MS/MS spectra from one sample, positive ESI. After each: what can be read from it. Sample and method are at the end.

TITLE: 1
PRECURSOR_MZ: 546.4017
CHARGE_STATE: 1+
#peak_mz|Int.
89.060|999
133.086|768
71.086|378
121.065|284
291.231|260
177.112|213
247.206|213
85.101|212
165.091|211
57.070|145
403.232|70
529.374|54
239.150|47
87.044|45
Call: Level 3: related to the [M+NH4]+ ion of Nonoxynol-9, CCCCCCCCCc1ccc(OCCOCCOCCOCCOCCOCCOCCOCCOCCO)cc1, with -C4H8O2 (-88.0524 Da). That gives C29H52O8 ([M+NH4]+). The link is tentative. RT 407 s.

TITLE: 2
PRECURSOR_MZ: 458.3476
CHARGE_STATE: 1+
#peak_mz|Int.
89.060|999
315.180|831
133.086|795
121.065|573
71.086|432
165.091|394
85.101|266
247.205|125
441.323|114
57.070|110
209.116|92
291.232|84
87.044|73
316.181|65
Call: Composition C25H48NO6+; not identified further. Class: Benzene and substituted derivatives. (p = 1.00). RT 409 s.

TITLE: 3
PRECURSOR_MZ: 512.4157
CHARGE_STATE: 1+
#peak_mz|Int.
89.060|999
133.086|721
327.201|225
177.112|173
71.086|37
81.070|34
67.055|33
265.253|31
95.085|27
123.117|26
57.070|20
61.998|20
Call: Fragment formulas: 133.086 C6H13O3+, 89.060 C4H9O2+. Likely formula C26H54O8 ([M+NH4]+, ion C26H58NO8+). Class: Organooxygen compounds. (p = 0.96). RT 412 s.
Possible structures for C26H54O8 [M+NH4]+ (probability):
- Dodecylheptaglycol, CCCCCCCCCCCCOCCOCCOCCOCCOCCOCCOCCO: 0.30
- CCCCCCCCCCC(C)OCCOCCOCCOCCOCCOCCOCCO (in silico): 0.05
- something else: 0.65

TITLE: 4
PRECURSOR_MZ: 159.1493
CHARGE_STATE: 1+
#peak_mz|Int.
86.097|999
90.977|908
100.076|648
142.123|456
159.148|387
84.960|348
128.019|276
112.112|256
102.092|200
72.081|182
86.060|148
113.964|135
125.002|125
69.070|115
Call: Likely formula C8H18N2O ([M+H]+, ion C8H19N2O+). Class: Carboxylic acids and derivatives. (p = 0.93). RT 417 s.
Possible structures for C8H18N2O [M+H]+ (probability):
- C3:0 Cadaverine, CCC(=O)NCCCCCN: 0.30
- something else: 0.70

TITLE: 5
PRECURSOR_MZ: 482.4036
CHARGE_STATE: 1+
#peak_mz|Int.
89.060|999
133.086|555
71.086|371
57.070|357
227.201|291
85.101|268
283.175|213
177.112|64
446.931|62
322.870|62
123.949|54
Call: Likely formula C25H52O7 ([M+NH4]+, ion C25H56NO7+). (p = 0.96). RT 421 s.
Possible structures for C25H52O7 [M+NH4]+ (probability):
- CCCCCCCCCCCCCOCCOCCOCCOCCOCCOCCO: 0.30
- CC(C)CCCCCCCCCCOCCOCCOCCOCCOCCOCCO: 0.11
- something else: 0.59

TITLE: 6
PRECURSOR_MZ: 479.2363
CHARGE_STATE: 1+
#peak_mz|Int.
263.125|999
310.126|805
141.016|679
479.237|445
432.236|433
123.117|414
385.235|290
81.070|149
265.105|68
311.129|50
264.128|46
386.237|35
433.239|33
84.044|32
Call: Likely formula C22H36N2O8 ([M+Na]+, ion C22H36N2NaO8+). Class: Prenol lipids. (p = 0.93). RT 421 s.

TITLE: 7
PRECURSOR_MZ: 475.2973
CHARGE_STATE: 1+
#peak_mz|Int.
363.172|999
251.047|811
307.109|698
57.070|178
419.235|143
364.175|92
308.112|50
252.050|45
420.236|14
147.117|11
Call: Peaks explained: 363.172 C20H28O4P+, 251.047 C12H12O4P+. Likely formula C28H43O4P ([M+H]+, ion C28H44O4P+). (p = 0.90). RT 424 s.
Possible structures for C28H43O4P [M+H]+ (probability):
- bis(2,4-ditert-butylphenyl) hydrogen phosphate, CC(C)(C)c1ccc(OP(=O)(O)Oc2ccc(C(C)(C)C)cc2C(C)(C)C)c(C(C)(C)C)c1: 0.30
- bis(2,6-ditert-butylphenyl) hydrogen phosphate, CC(C)(C)c1cccc(C(C)(C)C)c1OP(=O)(O)Oc1c(C(C)(C)C)cccc1C(C)(C)C: 0.07
- CC(C)(C)CC(C)(C)c1ccc(OP(=O)(O)Oc2ccc(C(C)(C)CC(C)(C)C)cc2)cc1: 0.04
- bis(3,5-ditert-butylphenyl) hydrogen phosphate, CC(C)(C)c1cc(OP(=O)(O)Oc2cc(C(C)(C)C)cc(C(C)(C)C)c2)cc(C(C)(C)C)c1: 0.03
- something else: 0.56

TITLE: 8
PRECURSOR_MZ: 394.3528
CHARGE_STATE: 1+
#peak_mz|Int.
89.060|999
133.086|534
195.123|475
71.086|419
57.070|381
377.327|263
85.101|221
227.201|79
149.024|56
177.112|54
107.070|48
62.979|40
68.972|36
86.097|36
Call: Assigned ions: 195.123 C8H19O5+, 71.086 C5H11+, 57.070 C4H9+. Likely formula C21H44O5 ([M+NH4]+, ion C21H48NO5+). Class: Organooxygen compounds. (p = 0.98). RT 430 s.
Possible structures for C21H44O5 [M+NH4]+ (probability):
- 2-[2-[2-(2-tridecoxyethoxy)ethoxy]ethoxy]ethanol, CCCCCCCCCCCCCOCCOCCOCCOCCO: 0.30
- 2-[2-[2-[2-(11-methyldodecoxy)ethoxy]ethoxy]ethoxy]ethanol, CC(C)CCCCCCCCCCOCCOCCOCCOCCO: 0.05
- something else: 0.65

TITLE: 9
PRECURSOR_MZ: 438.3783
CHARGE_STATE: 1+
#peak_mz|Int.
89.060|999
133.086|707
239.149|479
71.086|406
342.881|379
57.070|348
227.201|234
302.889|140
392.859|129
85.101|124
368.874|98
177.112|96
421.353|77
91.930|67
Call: Fragments: 239.149 C10H23O6+, 227.201 C14H27O2+, 71.086 C5H11+, 57.070 C4H9+. Likely formula C23H48O6 ([M+NH4]+, ion C23H52NO6+). Class: Organooxygen compounds. (p = 0.95). RT 431 s.
Possible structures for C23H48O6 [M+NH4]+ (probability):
- 2-[2-[2-[2-(2-tridecoxyethoxy)ethoxy]ethoxy]ethoxy]ethanol, CCCCCCCCCCCCCOCCOCCOCCOCCOCCO: 0.30
- something else: 0.70

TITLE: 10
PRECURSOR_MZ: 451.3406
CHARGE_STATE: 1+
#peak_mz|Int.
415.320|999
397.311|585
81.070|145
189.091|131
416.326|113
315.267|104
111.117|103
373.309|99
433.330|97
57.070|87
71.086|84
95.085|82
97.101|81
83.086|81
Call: Main product ions: 415.320 C27H43O3+, 397.311 C27H41O2+, 315.267 C22H35O+, 189.091 C12H13O2+, 111.117 C8H15+, 81.070 C6H9+. Ion formula probably C27H47O5+. (p = 0.81). RT 444 s.

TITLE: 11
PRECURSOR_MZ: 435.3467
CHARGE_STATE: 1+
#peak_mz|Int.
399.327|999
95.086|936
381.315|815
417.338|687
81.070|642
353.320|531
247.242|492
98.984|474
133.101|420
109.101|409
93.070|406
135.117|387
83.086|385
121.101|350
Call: Level 3: related to the [M+H]+ ion of cholestan-6-oxo-3,5-diol (LMST01010126), CC(C)CCCC(C)C1CCC2C3CC(=O)C4(O)CC(O)CCC4(C)C3CCC12C, with +O (+15.9949 Da). Formula C27H46O4, [M+H]+. Treat the relationship as a lead only. RT 455 s.

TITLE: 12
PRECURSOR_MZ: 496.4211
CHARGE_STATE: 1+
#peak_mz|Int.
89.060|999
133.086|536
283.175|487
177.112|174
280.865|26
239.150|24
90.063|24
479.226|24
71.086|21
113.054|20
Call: Likely formula C26H54O7 ([M+NH4]+, ion C26H58NO7+). Class: Organooxygen compounds. (p = 0.92). RT 457 s.
Possible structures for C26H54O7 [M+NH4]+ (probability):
- 3,6,9,12,15,18-Hexaoxadotriacontan-1-ol, CCCCCCCCCCCCCCOCCOCCOCCOCCOCCOCCO: 0.30
- CCCCCCCCCCCCC(C)OCCOCCOCCOCCOCCOCCO (in silico): 0.07
- something else: 0.63

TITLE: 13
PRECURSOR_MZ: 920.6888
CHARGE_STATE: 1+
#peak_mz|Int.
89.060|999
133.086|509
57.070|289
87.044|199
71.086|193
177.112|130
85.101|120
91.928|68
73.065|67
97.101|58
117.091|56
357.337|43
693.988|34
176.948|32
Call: Likely formula C46H94O16 ([M+NH4]+, ion C46H98NO16+). Class: Organooxygen compounds. (p = 0.91). RT 491 s.

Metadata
Mass spectrometer: Q Exactive
Study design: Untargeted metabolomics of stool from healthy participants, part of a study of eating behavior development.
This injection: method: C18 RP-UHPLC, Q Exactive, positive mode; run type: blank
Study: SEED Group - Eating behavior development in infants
Tags: Metabolomics
Accession: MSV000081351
